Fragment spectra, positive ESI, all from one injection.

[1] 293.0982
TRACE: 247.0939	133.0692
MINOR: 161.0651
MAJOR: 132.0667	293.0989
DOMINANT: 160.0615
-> C10H16N2O8, seen as [M+H]+. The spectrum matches EDTA, O=C(O)CN(CCN(CC(=O)O)CC(=O)O)CC(=O)O (MSI level 2). Belongs to Organic acids and derivatives / Carboxylic acids and derivatives. It comes off at 0.3 min.
Annotated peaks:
132.0667 C5H10NO3+ (loss of C5H7NO5)
160.0615 C6H10NO4+ (piece *CCN(CC(=O)O)CC(=O)O)
247.0939 C9H15N2O6+ (loss of CH2O2)
293.0989 precursor

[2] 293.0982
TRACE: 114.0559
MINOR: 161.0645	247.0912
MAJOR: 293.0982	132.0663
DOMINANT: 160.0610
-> EDTA, O=C(O)CN(CCN(CC(=O)O)CC(=O)O)CC(=O)O; C10H16N2O8, [M+H]+. No standard was run. Likely class: Carboxylic acids and derivatives. Estimated probability 0.94. It comes off at 0.3 min.
Possible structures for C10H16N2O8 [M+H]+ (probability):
EDTA, O=C(O)CN(CCN(CC(=O)O)CC(=O)O)CC(=O)O 0.94
other 0.06
Annotated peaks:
132.0663 C5H10NO3+ (loss of C5H7NO5)
160.0610 C6H10NO4+ (piece *CCN(CC(=O)O)CC(=O)O)
247.0912 C9H15N2O6+ (loss of CH2O2)
293.0982 precursor

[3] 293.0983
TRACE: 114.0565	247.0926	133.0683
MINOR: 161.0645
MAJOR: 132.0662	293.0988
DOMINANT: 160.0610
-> [M+H]+, C10H16N2O8, O=C(O)CN(CCN(CC(=O)O)CC(=O)O)CC(=O)O, EDTA [level 2]. Compound class: Carboxylic acids and derivatives. It comes off at 0.3 min.
Annotated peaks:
114.0565 C5H8NO2+ (loss of C5H9NO6)
132.0662 C5H10NO3+ (loss of C5H7NO5)
160.0610 C6H10NO4+ (piece *CCN(CC(=O)O)CC(=O)O)
247.0926 C9H15N2O6+ (loss of CH2O2)
293.0988 precursor

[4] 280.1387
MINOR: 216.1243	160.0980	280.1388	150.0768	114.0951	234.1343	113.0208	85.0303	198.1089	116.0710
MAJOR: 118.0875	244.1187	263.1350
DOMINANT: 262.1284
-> Ion C11H22NO7+, likely [M+H]+ of C11H21NO7; structure open. Likely class: Carboxylic acids and derivatives. Estimated probability 0.95. It comes off at 0.4 min.
Possible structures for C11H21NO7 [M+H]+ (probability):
N-(1-Deoxy-1-fructosyl)valine, CC(C)C(NCC1(O)OC(CO)C(O)C1O)C(=O)O 0.07
CC(C)C(NC(C=O)C(O)C(O)C(O)CO)C(=O)O 0.07
N-(1-deoxy-fructopyranos-1-yl)-valine betaine, CC(C)C(NCC1(O)OCC(O)C(O)C1O)C(=O)O 0.04
other 0.82
Annotated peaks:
85.0303 C4H5O2+ (loss of C7H17NO5)
116.0710 C5H10NO2+ (loss of C6H12O5)
118.0875 C5H12NO2+ (loss of C6H10O5)
150.0768 C5H12NO4+ (loss of C6H10O3)
160.0980 C7H14NO3+ (loss of C4H8O4)
216.1243 C10H18NO4+ (loss of CH2O2 + H2O)
234.1343 C10H20NO5+ (loss of CH2O2)
244.1187 C11H18NO5+ (loss of 2 H2O)
262.1284 C11H20NO6+ (loss of H2O)
280.1388 precursor

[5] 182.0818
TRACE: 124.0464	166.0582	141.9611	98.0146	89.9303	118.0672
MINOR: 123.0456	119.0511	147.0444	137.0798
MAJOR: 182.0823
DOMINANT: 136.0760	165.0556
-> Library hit: Tyrosine; C9H11NO3; [M+H]+; C(=O)(O)C(N)Cc1ccc(O)cc1. Regioisomers cannot be ruled out by MS2. Compound class: Carboxylic acids and derivatives. It comes off at 0.4 min.
Annotated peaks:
119.0511 C8H7O+ (loss of CH5NO2)
123.0456 C7H7O2+ (loss of C2H5NO)
136.0760 C8H10NO+ (loss of CH2O2)
147.0444 C9H7O2+ (loss of H2O + NH3)
165.0556 C9H9O3+ (loss of NH3)
182.0823 precursor

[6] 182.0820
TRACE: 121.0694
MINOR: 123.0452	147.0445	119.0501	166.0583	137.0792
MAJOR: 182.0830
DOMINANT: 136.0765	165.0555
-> [M+H]+ of Tyrosine (C9H11NO3); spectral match. NC(Cc1ccc(O)cc1)C(=O)O Regioisomers cannot be ruled out by MS2. Belongs to Organic acids and derivatives / Carboxylic acids and derivatives. It comes off at 0.4 min.
Annotated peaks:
119.0501 C8H7O+ (loss of CH5NO2)
123.0452 C7H7O2+ (loss of C2H5NO)
136.0765 C8H10NO+ (loss of CH2O2)
147.0445 C9H7O2+ (loss of H2O + NH3)
165.0555 C9H9O3+ (loss of NH3)
182.0830 precursor

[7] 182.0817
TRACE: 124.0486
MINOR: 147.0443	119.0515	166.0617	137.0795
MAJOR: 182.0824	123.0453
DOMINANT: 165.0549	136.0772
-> Neutral formula C9H11NO3 ([M+H]+); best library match Tyrosine, SMILES NC(Cc1ccc(O)cc1)C(=O)O. Belongs to Carboxylic acids and derivatives. It comes off at 0.4 min.
Annotated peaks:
123.0453 C7H7O2+ (loss of C2H5NO)
136.0772 C8H10NO+ (loss of CH2O2)
147.0443 C9H7O2+ (loss of H2O + NH3)
165.0549 C9H9O3+ (loss of NH3)
182.0824 precursor

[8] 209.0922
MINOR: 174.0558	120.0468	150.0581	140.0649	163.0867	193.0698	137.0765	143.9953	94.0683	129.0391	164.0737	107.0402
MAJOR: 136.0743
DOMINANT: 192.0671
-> Level 2: Kynurenine | C10H12N2O3 | [M+H]+ | Nc1ccccc1C(=O)CC(N)C(=O)O. (Organic oxygen compounds > Organooxygen compounds). It comes off at 0.6 min.
Annotated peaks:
136.0743 C8H10NO+ (piece *CC(=O)c1ccccc1N)
163.0867 C9H11N2O+ (loss of CH2O2)
174.0558 C10H8NO2+ (loss of H2O + NH3)
192.0671 C10H10NO3+ (loss of NH3)

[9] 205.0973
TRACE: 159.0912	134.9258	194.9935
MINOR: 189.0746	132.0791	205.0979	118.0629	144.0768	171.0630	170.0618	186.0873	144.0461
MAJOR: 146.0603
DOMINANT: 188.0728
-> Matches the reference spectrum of Tryptophan. Formula C11H12N2O2, ion [M+H]+, structure NC(Cc1c[nH]c2ccccc12)C(=O)O. Ambiguous: O=C(O)CNCc1c[nH]c2ccccc12 fits too. Belongs to Organoheterocyclic compounds / Indoles and derivatives. It comes off at 1.3 min.
Annotated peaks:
146.0603 C9H8NO+ (loss of C2H5NO)
159.0912 C10H11N2+ (loss of CH2O2)
170.0618 C11H8NO+ (loss of H2O + NH3)
188.0728 C11H10NO2+ (loss of NH3)
205.0979 precursor

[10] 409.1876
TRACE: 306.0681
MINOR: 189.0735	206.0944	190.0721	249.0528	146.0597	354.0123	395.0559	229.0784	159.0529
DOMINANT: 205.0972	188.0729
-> Composition C22H25N4O4+; not identified further. Likely class: Indoles and derivatives. Estimated probability 0.99. It comes off at 1.4 min.
Annotated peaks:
146.0597 C9H8NO+
188.0729 C11H10NO2+
205.0972 C11H13N2O2+
229.0784 C16H9N2+ (loss of C6H16N2O4)
249.0528 C16H9O3+ (loss of C6H16N4O)

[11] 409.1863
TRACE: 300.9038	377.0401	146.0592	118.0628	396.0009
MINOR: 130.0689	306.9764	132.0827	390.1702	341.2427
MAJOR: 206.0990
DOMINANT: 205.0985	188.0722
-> Composition C22H25N4O4+; not identified further. Likely class: Indoles and derivatives. Estimated probability 0.99. It comes off at 1.4 min.
Annotated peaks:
132.0827 C9H10N+
188.0722 C11H10NO2+
205.0985 C11H13N2O2+

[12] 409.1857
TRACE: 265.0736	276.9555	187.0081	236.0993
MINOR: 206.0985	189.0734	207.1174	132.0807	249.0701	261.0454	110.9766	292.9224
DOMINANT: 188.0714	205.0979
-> Composition C22H25N4O4+; not identified further. Likely class: Indoles and derivatives. Estimated probability 0.99. It comes off at 1.4 min.
Annotated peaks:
132.0807 C9H10N+
188.0714 C11H10NO2+
205.0979 C11H13N2O2+
207.1174 C16H15+

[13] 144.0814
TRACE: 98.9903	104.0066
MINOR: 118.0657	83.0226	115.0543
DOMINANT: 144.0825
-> Composition C10H10N+; not identified further. Estimated probability 0.93. It comes off at 1.4 min.
Annotated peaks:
115.0543 C9H7+ (loss of CH3N)
118.0657 C8H8N+ (loss of C2H2)
144.0825 precursor

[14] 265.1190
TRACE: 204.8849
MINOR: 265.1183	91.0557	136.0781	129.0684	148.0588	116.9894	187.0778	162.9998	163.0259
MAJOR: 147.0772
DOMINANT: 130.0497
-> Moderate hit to Phenylacetylglutamine, NC(=O)CCC(NC(=O)Cc1ccccc1)C(=O)O; C13H16N2O4 as [M+H]+. The formula is firmer than the structure. (Organic acids and derivatives / Carboxylic acids and derivatives). It comes off at 2.2 min.
Annotated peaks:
91.0557 C7H7+ (loss of C6H10N2O4)
129.0684 C10H9+ (loss of C3H8N2O4)
130.0497 C5H8NO3+ (loss of C8H9NO)
147.0772 C5H11N2O3+ (loss of C8H6O)
265.1183 precursor

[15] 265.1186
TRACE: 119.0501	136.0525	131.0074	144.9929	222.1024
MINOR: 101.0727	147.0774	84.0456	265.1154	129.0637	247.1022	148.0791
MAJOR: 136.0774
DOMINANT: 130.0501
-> Putatively Phenylacetylglutamine (C13H16N2O4, [M+H]+): NC(=O)CCC(NC(=O)Cc1ccccc1)C(=O)O Isomers are not excluded. Class: Carboxylic acids and derivatives. It comes off at 2.2 min.
Annotated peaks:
84.0456 C4H6NO+ (loss of C9H11NO3)
101.0727 C4H9N2O+ (loss of C9H8O3)
130.0501 C5H8NO3+ (piece *C(CCC(N)=O)C(=O)O)
136.0774 C8H10NO+ (piece *NC(=O)Cc1ccccc1)
147.0774 C5H11N2O3+ (piece *NC(CCC(N)=O)C(=O)O)

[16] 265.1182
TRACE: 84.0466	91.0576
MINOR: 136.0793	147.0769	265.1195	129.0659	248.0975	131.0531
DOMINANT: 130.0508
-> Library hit: Phenylacetylglutamine; C13H16N2O4; [M+H]+; C(=O)(O)C(CCC(N)=O)NC(=O)Cc1ccccc1. Compound class: Carboxylic acids and derivatives. It comes off at 2.3 min.
Annotated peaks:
129.0659 C5H9N2O2+ (loss of C8H8O2)
130.0508 C5H8NO3+ (piece *C(CCC(N)=O)C(=O)O)
147.0769 C5H11N2O3+ (piece *NC(CCC(N)=O)C(=O)O)
265.1195 precursor

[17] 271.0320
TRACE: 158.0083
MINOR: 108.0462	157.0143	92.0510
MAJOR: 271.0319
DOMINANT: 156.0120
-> C9H10N4O2S2, seen as [M+H]+. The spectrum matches sulfamethizole, Cc1nnc(NS(=O)(=O)c2ccc(N)cc2)s1 (MSI level 2). Belongs to Benzenoids / Benzene and substituted derivatives. It comes off at 2.5 min.
Annotated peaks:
92.0510 C6H6N+ (piece *c1ccc(N)cc1)
156.0120 C6H6NO2S+ (piece *S(=O)(=O)c1ccc(N)cc1)
158.0083 C6H8NS2+ (loss of C3H3N3O2)
271.0319 precursor

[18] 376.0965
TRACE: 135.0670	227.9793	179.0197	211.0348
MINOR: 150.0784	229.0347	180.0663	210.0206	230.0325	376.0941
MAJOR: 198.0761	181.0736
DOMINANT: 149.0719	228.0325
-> Level 3: C17H17N3O5S | [M+H]+ | COc1ccc2[nH]c(S(=O)Cc3ncc(C(=O)O)c(OC)c3C)nc2c1 or isomer. It comes off at 2.6 min.
Annotated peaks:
149.0719 C8H9N2O+
180.0663 C9H10NO3+ (loss of C8H8N2O2S)
198.0761 C9H12NO4+ (loss of C8H6N2OS)
228.0325 C9H10NO4S+ (loss of C8H8N2O)
376.0941 precursor

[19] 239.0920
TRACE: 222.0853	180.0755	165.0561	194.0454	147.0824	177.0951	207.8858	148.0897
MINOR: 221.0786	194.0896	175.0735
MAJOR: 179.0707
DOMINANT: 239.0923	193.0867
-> Ion C12H15O5+, likely [M+H]+ of C12H14O5; structure open. Estimated probability 0.96. It comes off at 2.7 min.
Possible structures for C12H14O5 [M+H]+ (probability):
3-carboxy-4-methyl-5-propylene-2-furanpropanoic acid, CC=Cc1oc(CCC(=O)O)c(C(=O)O)c1C 0.35
3,4-dimethyl-5-carboxyethyl-2-furanacrylic acid, Cc1c(C=CC(=O)O)oc(CCC(=O)O)c1C 0.14
CC1=CC(=O)C(CC(=O)O)(CC(=O)O)C(C)=C1 0.04
CC1=CC=C(C)C(CC(=O)O)(CC(=O)O)C1=O 0.03
other 0.44
Annotated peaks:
165.0561 C9H9O3+ (loss of C3H6O2)
179.0707 C10H11O3+ (loss of C2H4O2)
193.0867 C11H13O3+ (loss of CH2O2)
239.0923 precursor

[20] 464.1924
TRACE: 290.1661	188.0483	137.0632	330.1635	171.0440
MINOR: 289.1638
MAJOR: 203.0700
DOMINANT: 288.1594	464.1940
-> Ion C23H30NO9+, likely [M+H]+ of C23H29NO9; structure open. Likely class: Organooxygen compounds. Estimated probability 0.94. It comes off at 3.0 min.
Possible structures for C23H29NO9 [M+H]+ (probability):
COc1cc(C=CC=CC(=O)N2CCCCC2)ccc1OC1OC(C(=O)O)C(O)C(O)C1O (in silico) 0.20
other 0.80
Annotated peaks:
203.0700 C12H11O3+
288.1594 C17H22NO3+ (loss of C6H8O6)
464.1940 precursor

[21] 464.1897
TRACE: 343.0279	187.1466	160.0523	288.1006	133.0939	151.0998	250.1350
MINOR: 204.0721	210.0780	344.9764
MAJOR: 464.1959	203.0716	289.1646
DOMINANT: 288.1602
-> Ion C23H30NO9+, likely [M+H]+ of C23H29NO9; structure open. Likely class: Organooxygen compounds. Estimated probability 0.91. It comes off at 3.1 min.
Possible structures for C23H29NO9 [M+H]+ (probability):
COc1cc(C=CC=CC(=O)N2CCCCC2)ccc1OC1OC(C(=O)O)C(O)C(O)C1O (in silico) 0.20
other 0.80
Annotated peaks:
187.1466 C14H19+
203.0716 C12H11O3+
210.0780 C10H12NO4+
288.1602 C17H22NO3+ (loss of C6H8O6)
464.1959 precursor

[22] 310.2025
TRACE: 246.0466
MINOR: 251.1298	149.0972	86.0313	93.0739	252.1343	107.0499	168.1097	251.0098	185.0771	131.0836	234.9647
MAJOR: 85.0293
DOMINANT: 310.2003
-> Composition C17H28NO4+; not identified further. Likely class: Fatty Acyls. Estimated probability 1.00. It comes off at 3.1 min.
Annotated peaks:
85.0293 C4H5O2+
107.0499 C7H7O+
149.0972 C10H13O+ (loss of C7H15NO3)
251.1298 C14H19O4+ (loss of C3H9N)
310.2003 precursor

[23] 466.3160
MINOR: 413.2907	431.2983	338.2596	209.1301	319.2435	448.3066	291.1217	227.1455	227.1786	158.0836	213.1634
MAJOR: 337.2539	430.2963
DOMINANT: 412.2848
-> Level 3: C26H43NO6 | [M+H]+ | glycocholic acid or isomer | C1C(O)C2C(CC(O)C3(C)C(C(C)CCC(=O)NCC(=O)O)CCC23)C2(C)CCC(O)CC12. Belongs to Lipids and lipid-like molecules / Steroids and steroid derivatives. It comes off at 3.4 min.
Annotated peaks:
213.1634 C16H21+
227.1455 C16H19O+
227.1786 C17H23+
319.2435 C24H31+ (loss of C2H13NO6)
337.2539 C24H33O+ (loss of C2H11NO5)
412.2848 C26H38NO3+ (loss of 3 H2O)
430.2963 C26H40NO4+ (loss of 2 H2O)
448.3066 C26H42NO5+ (loss of H2O)

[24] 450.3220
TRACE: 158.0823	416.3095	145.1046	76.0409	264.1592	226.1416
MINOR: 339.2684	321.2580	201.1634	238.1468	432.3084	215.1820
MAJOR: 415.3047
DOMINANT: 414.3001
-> Level 3: C26H43NO5 | [M+H]+ | Glycoursodeoxycholic acid or isomer | C1C(O)C2C(CCC3(C)C(C(C)CCC(=O)NCC(=O)O)CCC23)C2(C)CCC(O)CC12 Alternative with the same formula: glycodeoxycholic acid (CC(CCC(=O)NCC(=O)O)C1CCC2C3CCC4CC(O)CCC4(C)C3CC(O)C12C). Compound class: Lipids and lipid-like molecules / Steroids and steroid derivatives. It comes off at 3.5 min.
Annotated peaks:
158.0823 C7H12NO3+
201.1634 C15H21+
215.1820 C16H23+
238.1468 C13H20NO3+
321.2580 C24H33+ (loss of C2H11NO5)
339.2684 C24H35O+ (loss of C2H9NO4)
414.3001 C26H40NO3+ (loss of 2 H2O)
432.3084 C26H42NO4+ (loss of H2O)

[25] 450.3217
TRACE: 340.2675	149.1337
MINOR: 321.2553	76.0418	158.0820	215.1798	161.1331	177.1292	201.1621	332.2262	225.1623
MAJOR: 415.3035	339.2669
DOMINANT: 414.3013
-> Glycoursodeoxycholic acid, CC(CCC(=O)NCC(=O)O)C1CCC2C3C(O)CC4CC(O)CCC4(C)C3CCC12C or a close isomer (C26H43NO5, [M+H]+). Likely class: Steroids and steroid derivatives. Estimated probability 0.95. It comes off at 3.5 min.
Annotated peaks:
149.1337 C11H17+
158.0820 C7H12NO3+
161.1331 C12H17+
177.1292 C12H17O+
201.1621 C15H21+
215.1798 C16H23+
225.1623 C17H21+
321.2553 C24H33+ (loss of C2H11NO5)
332.2262 C20H30NO3+ (loss of C6H14O2)
339.2669 C24H35O+ (loss of C2H9NO4)
414.3013 C26H40NO3+ (loss of 2 H2O)

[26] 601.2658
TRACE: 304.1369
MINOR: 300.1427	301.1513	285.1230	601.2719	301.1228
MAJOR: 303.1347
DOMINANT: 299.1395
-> Composition C33H37N4O7+; not identified further. Likely class: Tetrapyrroles and derivatives. Estimated probability 0.95. It comes off at 3.6 min.
Annotated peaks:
299.1395 C17H19N2O3+
301.1228 C21H17O2+
301.1513 C12H21N4O5+
303.1347 C16H19N2O4+
601.2719 precursor

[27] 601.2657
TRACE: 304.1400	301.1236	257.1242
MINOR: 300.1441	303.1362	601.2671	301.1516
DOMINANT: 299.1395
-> Composition C33H37N4O7+; not identified further. Likely class: Tetrapyrroles and derivatives. Estimated probability 0.95. It comes off at 3.6 min.
Annotated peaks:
299.1395 C17H19N2O3+
301.1516 C12H21N4O5+
601.2671 precursor

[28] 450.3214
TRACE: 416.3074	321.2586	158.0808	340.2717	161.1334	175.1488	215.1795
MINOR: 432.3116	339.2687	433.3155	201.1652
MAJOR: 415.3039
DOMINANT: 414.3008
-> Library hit: Glycoursodeoxycholic acid; C26H43NO5; [M+H]+; CC(CCC(=O)NCC(=O)O)C1CCC2C3C(O)CC4CC(O)CCC4(C)C3CCC12C. The isomer Glycohyodeoxycholic acid (CC(CCC(=O)NCC(=O)O)C1CCC2C3CC(O)C4CC(O)CCC4(C)C3CCC12C) fits about as well. (Lipids and lipid-like molecules / Steroids and steroid derivatives). It comes off at 3.7 min.
Annotated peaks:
158.0808 C7H12NO3+
201.1652 C15H21+
215.1795 C16H23+
321.2586 C24H33+ (loss of C2H11NO5)
339.2687 C24H35O+ (loss of C2H9NO4)
414.3008 C26H40NO3+ (loss of 2 H2O)
432.3116 C26H42NO4+ (loss of H2O)

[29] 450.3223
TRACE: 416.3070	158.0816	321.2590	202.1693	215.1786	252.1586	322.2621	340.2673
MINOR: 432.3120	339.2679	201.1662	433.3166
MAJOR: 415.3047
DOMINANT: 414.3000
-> Glycoursodeoxycholic acid, C26H43NO5, [M+H]+, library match (level 2). SMILES N(CC(=O)O)C(=O)CCC(C)C1CCC2C3C(O)CC4CC(O)CCC4(C)C3CCC12C Alternative with the same formula: Glycohyodeoxycholic acid (CC(CCC(=O)NCC(=O)O)C1CCC2C3CC(O)C4CC(O)CCC4(C)C3CCC12C). Class: Steroids and steroid derivatives. It comes off at 3.7 min.
Annotated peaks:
158.0816 C7H12NO3+
201.1662 C15H21+
215.1786 C16H23+
252.1586 C14H22NO3+ (loss of C12H22O2)
321.2590 C24H33+ (loss of C2H11NO5)
322.2621 C16H36NO5+ (loss of C10H8)
339.2679 C24H35O+ (loss of C2H9NO4)
340.2673 C23H34NO+ (loss of C3H10O4)
414.3000 C26H40NO3+ (loss of 2 H2O)
432.3120 C26H42NO4+ (loss of H2O)

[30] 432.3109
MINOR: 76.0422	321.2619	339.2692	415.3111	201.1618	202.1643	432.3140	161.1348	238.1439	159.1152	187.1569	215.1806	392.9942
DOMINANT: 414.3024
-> Composition C26H42NO4+; not identified further. Estimated probability 1.00. It comes off at 3.8 min.
Annotated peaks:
161.1348 C12H17+
215.1806 C16H23+
238.1439 C13H20NO3+ (loss of C13H22O)
321.2619 C24H33+ (loss of C2H9NO4)
339.2692 C24H35O+ (loss of C2H7NO3)
414.3024 C26H40NO3+ (loss of H2O)
432.3140 precursor

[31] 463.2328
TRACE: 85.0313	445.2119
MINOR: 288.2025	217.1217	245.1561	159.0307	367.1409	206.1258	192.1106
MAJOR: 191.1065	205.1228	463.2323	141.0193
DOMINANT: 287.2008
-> Composition C25H35O8+; not identified further. Estimated probability 0.97. It comes off at 3.8 min.
Annotated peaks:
141.0193 C6H5O4+
159.0307 C6H7O5+
191.1065 C12H15O2+
205.1228 C13H17O2+
217.1217 C14H17O2+
245.1561 C16H21O2+
287.2008 C19H27O2+ (loss of C6H8O6)
367.1409 C18H23O8+ (loss of C7H12)
463.2323 precursor

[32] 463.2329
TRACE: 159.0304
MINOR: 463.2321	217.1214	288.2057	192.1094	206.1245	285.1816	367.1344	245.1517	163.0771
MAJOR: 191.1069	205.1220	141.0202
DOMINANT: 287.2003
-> Composition C25H35O8+; not identified further. Estimated probability 0.98. It comes off at 3.8 min.
Annotated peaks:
141.0202 C6H5O4+
159.0304 C6H7O5+
163.0771 C10H11O2+
191.1069 C12H15O2+
205.1220 C13H17O2+
217.1214 C14H17O2+
245.1517 C16H21O2+
287.2003 C19H27O2+ (loss of C6H8O6)
463.2321 precursor

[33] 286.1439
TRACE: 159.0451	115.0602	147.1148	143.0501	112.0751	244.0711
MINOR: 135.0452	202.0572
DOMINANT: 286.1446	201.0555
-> Formula C17H19NO3, ion [M+H]+. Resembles Piperine (O=C(C=CC=Cc1ccc2c(c1)OCO2)N1CCCCC1) but not peak for peak; possibly an isomer. Belongs to Alkaloids and derivatives. It comes off at 3.9 min.
Annotated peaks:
112.0751 C6H10NO+ (loss of C11H10O2)
135.0452 C8H7O2+ (loss of C9H13NO)
143.0501 C10H7O+ (loss of C7H13NO2)
201.0555 C12H9O3+ (loss of C5H11N)
286.1446 precursor

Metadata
Species: Homo sapiens
Mass spectrometer: maXis
Study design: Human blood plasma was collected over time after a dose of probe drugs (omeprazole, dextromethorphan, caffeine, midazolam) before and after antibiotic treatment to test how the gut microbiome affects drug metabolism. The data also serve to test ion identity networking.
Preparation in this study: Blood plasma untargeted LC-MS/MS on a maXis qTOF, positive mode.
Treatment: probe drugs (omeprazole, dextromethorphan, caffeine, midazolam)
Time: 480 min after dosing
Method: LC-MS/MS positive mode maXis
Clinical group: after antibiotics
Material: blood plasma
Study: INN - Drug Metabolism Blood
Accession: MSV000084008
